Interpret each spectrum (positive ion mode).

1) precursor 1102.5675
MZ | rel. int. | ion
115.087 | 73 | C5H11N2O+
129.102 | 396 | C6H13N2O+
155.082 | 150 | C7H11N2O2+
159.092 | 320 | C10H11N2+
213.123 | 166 | 
226.155 | 999 | 
227.158 | 75 | 
283.177 | 181 | 
380.229 | 335 | 
381.233 | 49 | 
384.167 | 52 | 
412.162 | 64 | 
461.287 | 93 | 
890.451 | 59 | 
Interpretation: C53H76N13O13+; most likely C53H75N13O13 as [M+H]+. No structure assigned. Observed at 530 s.

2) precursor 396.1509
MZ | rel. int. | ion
110.071 | 312 | C5H8N3+
166.061 | 75 | C7H8N3O2+
176.082 | 211 | C9H10N3O+
204.077 | 115 | C10H10N3O2+
221.103 | 967 | 
222.107 | 110 | 
248.064 | 85 | 
249.048 | 55 | 
249.098 | 999 | 
250.102 | 112 | 
266.075 | 153 | 
267.109 | 85 | C11H15N4O4+
285.120 | 42 | C11H17N4O5+
396.152 | 415 | C16H22N5O7+ (precursor)
Interpretation: Ion formula C16H22N5O7+; adduct and structure open. Class: Polypeptides. Observed at 126 s.
Possible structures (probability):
NC(CCC(=O)O)C(=O)NC(Cc1cnc[nH]1)C(=O)NC(CCC(=O)O)C(=O)O as [M+H-H2O]+ 0.14
O=C(O)CCC(NC(=O)C(Cc1cnc[nH]1)NC(=O)C1CCC(=O)N1)C(=O)O as [M+H]+ (in silico) 0.04
something else 0.82

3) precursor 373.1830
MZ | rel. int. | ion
70.065 | 143 | C4H8N+
84.045 | 70 | C4H6NO+
106.050 | 70 | C3H8NO3+
112.087 | 92 | C5H10N3+
113.071 | 39 | C5H9N2O+
115.087 | 67 | C5H11N2O+
116.071 | 51 | C5H10NO2+
209.092 | 117 | C10H13N2O3+
240.146 | 75 | 
251.114 | 158 | C11H15N4O3+
268.141 | 162 | C11H18N5O3+
286.151 | 709 | C11H20N5O4+ loss of C3H5NO2
287.154 | 87 | 
373.183 | 999 | C14H25N6O6+ (precursor)
Interpretation: C14H25N6O6+; most likely C14H24N6O6 as [M+H]+. No structure assigned. Observed at 116 s.

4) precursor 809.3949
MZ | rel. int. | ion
70.065 | 671 | C4H8N+
84.081 | 154 | C5H10N+
127.087 | 77 | C6H11N2O+
129.102 | 242 | C6H13N2O+
130.065 | 108 | C9H8N+
147.113 | 145 | C6H15N2O2+
155.082 | 162 | C7H11N2O2+
159.092 | 999 | C10H11N2+
160.095 | 73 | 
187.087 | 48 | C11H11N2O+
226.155 | 197 | 
244.166 | 355 | 
301.187 | 210 | 
398.240 | 232 | 
Interpretation: Ion formula C38H53N10O10+; adduct and structure open. Observed at 421 s.

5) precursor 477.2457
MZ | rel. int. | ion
70.065 | 999 | C4H8N+
86.097 | 56 | C5H12N+
110.071 | 384 | C5H8N3+
156.077 | 896 | C6H10N3O2+
157.080 | 44 | 
166.061 | 55 | C7H8N3O2+
197.129 | 110 | C10H17N2O2+
207.124 | 116 | 
235.119 | 877 | 
236.122 | 94 | 
239.139 | 64 | C12H19N2O3+
253.130 | 570 | C11H17N4O3+
254.133 | 63 | 
477.246 | 294 | C22H33N6O6+ (precursor)
Interpretation: C22H33N6O6+; most likely C22H32N6O6 as [M+H]+. No structure assigned. Class: Polypeptides. Observed at 373 s.

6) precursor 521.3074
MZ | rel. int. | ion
84.081 | 289 | C5H10N+
86.097 | 175 | C5H12N+
120.081 | 210 | C8H10N+
129.102 | 999 | C6H13N2O+
130.106 | 55 | 
233.165 | 164 | C14H21N2O+
244.129 | 61 | C10H18N3O4+
261.156 | 234 | C10H21N4O4+
Interpretation: Ion formula C25H41N6O6+; adduct and structure open. Observed at 259 s.

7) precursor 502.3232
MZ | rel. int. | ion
84.081 | 420 | C5H10N+
86.097 | 439 | C5H12N+
129.102 | 999 | C6H13N2O+
130.106 | 52 | 
199.180 | 229 | C11H23N2O+
247.019 | 66 | 
259.129 | 102 | C11H19N2O5+
276.156 | 464 | C11H22N3O5+
277.159 | 56 | 
300.885 | 42 | 
502.324 | 72 | C23H44N5O7+ (precursor)
Interpretation: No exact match. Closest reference: isoleucylisoleucyllysine, CCC(C)C(N)C(=O)NC(C(=O)NC(CCCCN)C(=O)O)C(C)CC ([M+H]+ 373.2809), shifted by +129.0426 (+C5H7NO3). (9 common, 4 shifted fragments) So [M+H]+ of C23H43N5O7. The link is tentative. Observed at 277 s.

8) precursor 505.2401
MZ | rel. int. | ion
110.071 | 999 | C5H8N3+
138.066 | 44 | C6H8N3O+
156.077 | 80 | C6H10N3O2+
159.113 | 100 | C7H15N2O2+
273.135 | 54 | 
284.968 | 47 | 
301.130 | 112 | 
302.979 | 66 | 
306.156 | 143 | 
319.140 | 312 | C15H19N4O4+
320.144 | 44 | 
324.167 | 126 | C14H22N5O4+
505.241 | 52 | C23H33N6O7+ (precursor)
Interpretation: C23H33N6O7+; most likely C23H32N6O7 as [M+H]+. No structure assigned. Observed at 292 s.
Possible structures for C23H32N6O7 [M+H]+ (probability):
CC(C)C(NC(=O)C(N)CO)C(=O)NC(Cc1cnc[nH]1)C(=O)NC(Cc1ccc(O)cc1)C(=O)O (in silico) 0.18
something else 0.82

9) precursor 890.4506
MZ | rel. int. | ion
70.065 | 503 | C4H8N+
84.081 | 46 | C5H10N+
115.087 | 75 | C5H11N2O+
127.087 | 56 | C6H11N2O+
129.102 | 490 | C6H13N2O+
130.065 | 54 | C9H8N+
155.082 | 188 | C7H11N2O2+
159.092 | 577 | C10H11N2+
226.155 | 999 | 
227.158 | 78 | 
269.161 | 40 | 
283.177 | 160 | 
380.229 | 242 | 
384.167 | 43 | 
Interpretation: Ion formula C43H60N11O10+; adduct and structure open. Observed at 493 s.

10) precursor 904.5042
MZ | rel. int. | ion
70.065 | 433 | C4H8N+
84.081 | 175 | C5H10N+
115.087 | 136 | C5H11N2O+
127.087 | 134 | C6H11N2O+
129.102 | 681 | C6H13N2O+
155.082 | 337 | C7H11N2O2+
159.092 | 279 | C10H11N2+
226.155 | 999 | 
227.159 | 90 | 
240.134 | 104 | 
247.019 | 233 | 
283.177 | 195 | 
380.230 | 166 | 
461.287 | 108 | 
Interpretation: C45H66N11O9+; most likely C45H65N11O9 as [M+H]+. No structure assigned. Class: Carboxylic acids and derivatives. Observed at 514 s.

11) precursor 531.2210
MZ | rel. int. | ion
87.055 | 282 | C3H7N2O+
159.092 | 999 | C10H11N2+
160.095 | 104 | 
185.092 | 73 | C8H13N2O3+
187.087 | 76 | C11H11N2O+
188.071 | 614 | C11H10NO2+
195.076 | 124 | C9H11N2O3+
205.097 | 237 | C11H13N2O2+
247.019 | 462 | 
283.104 | 145 | C11H15N4O5+
285.087 | 77 | 
302.114 | 97 | C15H16N3O4+
309.120 | 100 | C13H17N4O5+
319.141 | 82 | 
Interpretation: C24H31N6O8+; most likely C24H30N6O8 as [M+H]+. No structure assigned. Observed at 442 s.
Possible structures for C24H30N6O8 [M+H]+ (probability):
CC(O)C(NC(=O)C1CCC(=O)N1)C(=O)NC(CC(N)=O)C(=O)NC(Cc1c[nH]c2ccccc12)C(=O)O (in silico) 0.17
something else 0.83

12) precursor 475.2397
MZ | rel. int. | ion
72.081 | 881 | C4H10N+
84.045 | 237 | C4H6NO+
130.050 | 166 | C5H8NO3+
148.060 | 134 | C5H10NO4+
171.149 | 930 | C9H19N2O+
172.153 | 67 | 
199.144 | 405 | C10H19N2O2+
201.123 | 81 | C9H17N2O3+
229.118 | 106 | C10H17N2O4+
241.082 | 442 | C10H13N2O5+
259.093 | 999 | C10H15N2O6+
260.096 | 98 | 
277.103 | 230 | C10H17N2O7+
328.187 | 68 | C15H26N3O5+
Interpretation: C20H35N4O9+; most likely C20H34N4O9 as [M+H]+. No structure assigned. Class: Polypeptides. Observed at 225 s.
Possible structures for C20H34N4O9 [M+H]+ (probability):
CC(C)C(N)C(=O)NC(C(=O)NC(CCC(=O)O)C(=O)NC(CCC(=O)O)C(=O)O)C(C)C (in silico) 0.20
something else 0.80

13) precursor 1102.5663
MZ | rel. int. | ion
84.081 | 52 | C5H10N+
115.087 | 69 | C5H11N2O+
129.102 | 389 | C6H13N2O+
155.082 | 150 | C7H11N2O2+
159.092 | 285 | C10H11N2+
213.123 | 168 | 
226.155 | 999 | 
227.158 | 75 | 
283.177 | 198 | 
380.229 | 365 | 
384.167 | 51 | 
412.162 | 59 | 
461.287 | 94 | 
890.452 | 64 | 
Interpretation: C53H76N13O13+; most likely C53H75N13O13 as [M+H]+. No structure assigned. Observed at 485 s.

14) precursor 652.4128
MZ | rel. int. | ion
87.044 | 151 | C4H7O2+
89.060 | 999 | C4H9O2+
133.086 | 630 | C6H13O3+
177.112 | 74 | C8H17O4+
247.019 | 121 | 
Interpretation: C28H58O15, [M+NH4]+: HO-PEG14-OH or an isomer (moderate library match). OCCOCCOCCOCCOCCOCCOCCOCCOCCOCCOCCOCCOCCOCCO. Observed at 470 s.

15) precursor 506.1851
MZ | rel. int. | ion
232.974 | 89 | 
234.085 | 358 | 
247.019 | 196 | 
248.101 | 77 | 
262.080 | 474 | 
267.095 | 271 | 
280.091 | 562 | 
284.968 | 173 | 
302.979 | 180 | 
359.133 | 126 | 
377.143 | 686 | C15H22N4NaO6+
378.147 | 101 | 
393.011 | 93 | 
506.186 | 999 | C20H29N5NaO9+ (precursor)
Interpretation: C20H29N5NaO9+; most likely C20H29N5O9 as [M+Na]+. No structure assigned. Another ion of the same compound would help confirm this. Observed at 195 s.

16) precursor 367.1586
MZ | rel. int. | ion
128.032 | 123 | C3H7NNaO3+
151.048 | 139 | 
164.930 | 241 | 
262.116 | 999 | 
263.120 | 115 | 
280.127 | 42 | 
349.149 | 41 | C14H22N4NaO5+ loss of H2O
367.159 | 693 | C14H24N4NaO6+ (precursor)
Interpretation: C14H24N4NaO6+; most likely C14H24N4O6 as [M+Na]+. No structure assigned. Observed at 107 s.
Possible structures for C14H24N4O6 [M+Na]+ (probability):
NCCCCC(NC(=O)C1CCC(=O)N1)C(=O)NC(CO)C(=O)O 0.44
something else 0.56

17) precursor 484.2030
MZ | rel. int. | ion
70.065 | 549 | C4H8N+
84.045 | 75 | C4H6NO+
129.066 | 88 | C5H9N2O2+
240.098 | 41 | C10H14N3O4+
245.113 | 999 | C10H17N2O5+
246.117 | 106 | 
Interpretation: Ion formula C20H30N5O9+; adduct and structure open. Class: Polypeptides. Observed at 194 s.

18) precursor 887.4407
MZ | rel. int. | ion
84.081 | 81 | C5H10N+
129.102 | 999 | C6H13N2O+
130.106 | 50 | 
159.092 | 85 | C10H11N2+
188.071 | 258 | C11H10NO2+
205.097 | 121 | C11H13N2O2+
222.124 | 193 | 
240.134 | 637 | 
241.138 | 46 | 
258.145 | 85 | 
444.224 | 817 | 
445.228 | 132 | 
Interpretation: Ion formula C44H59N10O10+; adduct and structure open. Class: Carboxylic acids and derivatives. Observed at 411 s.

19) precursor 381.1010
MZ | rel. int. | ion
156.027 | 433 | 
220.069 | 319 | 
247.080 | 48 | 
248.064 | 982 | 
249.048 | 141 | 
249.068 | 104 | 
266.075 | 327 | 
291.107 | 103 | 
292.091 | 40 | 
363.091 | 45 | C13H16N4NaO7+ loss of H2O
364.075 | 63 | C13H15N3NaO8+ loss of NH3
381.102 | 999 | C13H18N4NaO8+ (precursor)
Interpretation: C13H18N4NaO8+; most likely C13H18N4O8 as [M+Na]+. No structure assigned. Another ion of the same compound would help confirm this. Observed at 121 s.

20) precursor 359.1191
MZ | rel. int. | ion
84.045 | 999 | C4H6NO+
84.081 | 191 | C5H10N+
87.055 | 66 | C3H7N2O+
88.039 | 95 | C3H6NO2+
129.102 | 290 | C6H13N2O+
134.045 | 407 | C4H8NO4+
139.050 | 59 | C6H7N2O2+
181.061 | 253 | C8H9N2O3+
198.149 | 69 | 
209.056 | 120 | C9H9N2O4+
226.082 | 278 | C9H12N3O4+
240.134 | 95 | C11H18N3O3+
252.098 | 142 | C11H14N3O4+
324.083 | 327 | C13H14N3O7+ loss of H2O + NH3
Interpretation: C13H19N4O8+; most likely C13H18N4O8 as [M+H]+. No structure assigned. Class: Peptidomimetics. Observed at 121 s.
Possible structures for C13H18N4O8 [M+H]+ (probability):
NC(=O)CC(NC(=O)C1CCC(=O)N1)C(=O)NC(CC(=O)O)C(=O)O (in silico) 0.21
something else 0.79

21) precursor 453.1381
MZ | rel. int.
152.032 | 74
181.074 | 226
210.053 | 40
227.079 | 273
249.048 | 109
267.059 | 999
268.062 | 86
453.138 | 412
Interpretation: C20H22N4NaO7+; most likely C20H22N4O7 as [M+Na]+. No structure assigned. Class: Carboxylic acids and derivatives. Another ion of the same compound would help confirm this. Observed at 455 s.

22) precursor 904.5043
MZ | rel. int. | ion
70.065 | 469 | C4H8N+
84.081 | 161 | C5H10N+
115.087 | 200 | C5H11N2O+
129.102 | 783 | C6H13N2O+
155.082 | 389 | C7H11N2O2+
159.092 | 290 | C10H11N2+
226.155 | 999 | 
247.019 | 573 | 
283.177 | 190 | 
312.715 | 204 | 
312.726 | 201 | 
312.760 | 132 | 
380.229 | 163 | 
461.287 | 140 | 
Interpretation: C45H66N11O9+; most likely C45H65N11O9 as [M+H]+. No structure assigned. Class: Carboxylic acids and derivatives. Observed at 464 s.

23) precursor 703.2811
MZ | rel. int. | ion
64.978 | 121 | 
91.888 | 92 | 
129.102 | 85 | C6H13N2O+
195.074 | 368 | 
220.069 | 105 | 
247.019 | 728 | 
248.064 | 205 | 
262.993 | 134 | 
292.127 | 999 | 
293.131 | 103 | 
406.148 | 127 | 
478.206 | 104 | 
606.229 | 90 | 
703.283 | 158 | C32H40N8NaO9+ (precursor)
Interpretation: C32H40N8NaO9+; most likely C32H40N8O9 as [M+Na]+. No structure assigned. Class: Polypeptides. Another ion of the same compound would help confirm this. Observed at 477 s.

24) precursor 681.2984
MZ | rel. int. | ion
70.065 | 416 | C4H8N+
116.071 | 316 | C5H10NO2+
127.087 | 42 | C6H11N2O+
155.082 | 282 | C7H11N2O2+
159.092 | 279 | C10H11N2+
173.092 | 384 | C7H13N2O3+
270.145 | 999 | 
271.148 | 98 | 
Interpretation: Ion formula C32H41N8O9+; adduct and structure open. Class: Polypeptides. Observed at 488 s.

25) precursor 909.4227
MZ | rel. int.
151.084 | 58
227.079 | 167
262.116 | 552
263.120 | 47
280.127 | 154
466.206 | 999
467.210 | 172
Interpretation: Ion formula C44H58N10NaO10+; adduct and structure open. Observed at 409 s.

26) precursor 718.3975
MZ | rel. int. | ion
70.065 | 157 | C4H8N+
84.081 | 148 | C5H10N+
86.097 | 349 | C5H12N+
126.055 | 200 | C6H8NO2+
129.102 | 330 | C6H13N2O+
138.055 | 154 | C7H8NO2+
144.066 | 122 | C6H10NO3+
147.113 | 166 | C6H15N2O2+
186.076 | 99 | 
204.087 | 95 | 
226.155 | 279 | C11H20N3O2+
244.166 | 999 | C11H22N3O3+
247.019 | 231 | 
515.319 | 140 | C23H43N6O7+
Interpretation: C31H56N7O12+; most likely C31H55N7O12 as [M+H]+. No structure assigned. Class: Polypeptides. Observed at 267 s.

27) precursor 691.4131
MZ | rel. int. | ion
70.065 | 487 | C4H8N+
115.087 | 181 | C5H11N2O+
127.087 | 115 | C6H11N2O+
129.102 | 316 | C6H13N2O+
155.082 | 431 | C7H11N2O2+
213.123 | 387 | 
226.155 | 999 | C11H20N3O2+
227.159 | 100 | 
247.019 | 213 | 
283.177 | 277 | 
307.213 | 124 | 
380.229 | 321 | 
461.287 | 294 | 
479.298 | 231 | 
Interpretation: C33H55N8O8+; most likely C33H54N8O8 as [M+H]+. No structure assigned. Class: Polypeptides. Observed at 498 s.
Possible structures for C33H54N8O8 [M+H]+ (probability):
CC(C)C(NC(=O)C(CCCCN)NC(=O)C1CCCN1C(=O)CNC(=O)C1CCCN1)C(=O)N1CCCC1C(=O)N1CCCC1C(=O)O (in silico) 0.21
something else 0.79

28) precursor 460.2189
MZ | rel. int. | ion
84.081 | 143 | C5H10N+
129.102 | 999 | C6H13N2O+
130.106 | 51 | 
175.087 | 486 | C10H11N2O+
176.090 | 43 | 
203.082 | 54 | C11H11N2O2+
221.092 | 594 | C11H13N2O3+
222.096 | 65 | 
222.124 | 125 | C11H16N3O2+
240.134 | 280 | C11H18N3O3+
247.019 | 91 | 
460.219 | 86 | C22H30N5O6+ (precursor)
Interpretation: Ion formula C22H30N5O6+; adduct and structure open. Class: Carboxylic acids and derivatives. Observed at 350 s.

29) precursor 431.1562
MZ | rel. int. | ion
130.065 | 48 | C9H8N+
146.060 | 90 | C9H8NO+
159.092 | 362 | C10H11N2+
181.061 | 72 | C8H9N2O3+
188.071 | 999 | C11H10NO2+
189.074 | 103 | 
205.097 | 295 | C11H13N2O2+
Interpretation: C20H23N4O7+; most likely C20H22N4O7 as [M+H]+. No structure assigned. Observed at 455 s.
Possible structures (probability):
O=C(O)CC(NC(=O)C1CCC(=O)N1)C(=O)NC(Cc1c[nH]c2ccccc12)C(=O)O as [M+H]+ (in silico) 0.18
NC(CCC(=O)O)C(=O)NC(CC(=O)O)C(=O)NC(Cc1c[nH]c2ccccc12)C(=O)O as [M+H-H2O]+ 0.06
something else 0.76

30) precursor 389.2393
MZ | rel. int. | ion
84.081 | 127 | C5H10N+
86.097 | 92 | C5H12N+
129.102 | 999 | C6H13N2O+
130.106 | 58 | 
164.921 | 48 | 
242.186 | 107 | C12H24N3O2+
276.156 | 122 | C11H22N3O5+
389.240 | 97 | C17H33N4O6+ (precursor)
Interpretation: Best formula C17H32N4O6 as [M+H]+; not identified further. Observed at 149 s.

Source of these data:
Source: Viperidae (Kaznakovi's viper)
Mass spectrometer: Q Exactive
Study design: Viper venom was analysed by standard proteomics, native proteomics in buffer, and native proteomics with added zinc to test metal binding. The design compares venom prepared without buffer, with buffer, and with buffer plus zinc.
Treatment: native buffer without zinc
Material: venom
Study: Testing native proteomics and metal binding on venom
